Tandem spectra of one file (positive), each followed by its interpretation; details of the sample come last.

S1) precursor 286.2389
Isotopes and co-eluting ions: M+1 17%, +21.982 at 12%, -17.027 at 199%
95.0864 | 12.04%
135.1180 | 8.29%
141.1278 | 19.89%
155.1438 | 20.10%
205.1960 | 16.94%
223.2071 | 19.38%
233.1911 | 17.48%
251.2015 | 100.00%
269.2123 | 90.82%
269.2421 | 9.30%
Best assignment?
C16H32NO3+; most likely C16H28O3 as [M+NH4]+. No structure assigned. tR 1341 s. CE 25.
Peaks: 95.0864 C7H11+; 135.1180 C10H15+; 141.1278 C9H17O+; 155.1438 C10H19O+; 205.1960 C15H25+; 223.2071 C15H27O+; 233.1911 C16H25O+; 251.2015 C16H27O2+; 269.2123 C16H29O3+

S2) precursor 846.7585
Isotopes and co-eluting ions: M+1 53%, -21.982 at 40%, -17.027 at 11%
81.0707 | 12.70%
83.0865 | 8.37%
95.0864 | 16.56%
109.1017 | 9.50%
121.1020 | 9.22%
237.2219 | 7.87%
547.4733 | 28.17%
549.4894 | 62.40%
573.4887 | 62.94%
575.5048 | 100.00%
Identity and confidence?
Lipid: TG 50:3 (C53H96O6, [M+NH4]+). tR 1322 s. CE 25.
Peaks: 81.0707 C6H9+; 83.0865 C6H11+; 95.0864 C7H11+; 109.1017 C8H13+; 121.1020 C9H13+

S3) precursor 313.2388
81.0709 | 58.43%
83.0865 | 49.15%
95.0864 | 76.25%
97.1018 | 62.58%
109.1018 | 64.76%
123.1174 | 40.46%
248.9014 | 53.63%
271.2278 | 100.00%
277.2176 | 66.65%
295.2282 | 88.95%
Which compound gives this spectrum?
Composition C18H33O4+; not identified further. tR 1319 s. CE 25.
Peaks: 81.0709 C6H9+; 83.0865 C6H11+; 95.0864 C7H11+; 97.1018 C7H13+; 109.1018 C8H13+; 123.1174 C9H15+; 271.2278 C16H31O3+; 277.2176 C18H29O2+; 295.2282 C18H31O3+

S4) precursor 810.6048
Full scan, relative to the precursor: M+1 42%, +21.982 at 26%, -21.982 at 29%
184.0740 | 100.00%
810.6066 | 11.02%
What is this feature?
[M+H]+ of PC 38:4, C46H84NO8P (rule-based lipid annotation). Sum composition; the individual chains are not resolved. tR 1320 s. CE 25.
Peaks: 184.0740 C5H15NO4P+; 810.6066 C46H85NO8P+ precursor

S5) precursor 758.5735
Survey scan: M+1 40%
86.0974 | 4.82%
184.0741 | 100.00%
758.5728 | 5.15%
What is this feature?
phosphatidylcholine; PC 34:2; C42H80NO8P; [M+H]+. tR 1327 s. CE 25.
Peaks: 86.0974 C5H12N+; 184.0741 C5H15NO4P+; 758.5728 C42H81NO8P+ precursor

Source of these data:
MS platform: Thermo Q Exactive Plus Orbitrap
Study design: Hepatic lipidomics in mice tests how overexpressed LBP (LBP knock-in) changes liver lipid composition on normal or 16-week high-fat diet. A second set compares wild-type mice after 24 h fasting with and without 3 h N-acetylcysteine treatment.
Method: positive mode, reversed phase C18
Run type: pooled QC
This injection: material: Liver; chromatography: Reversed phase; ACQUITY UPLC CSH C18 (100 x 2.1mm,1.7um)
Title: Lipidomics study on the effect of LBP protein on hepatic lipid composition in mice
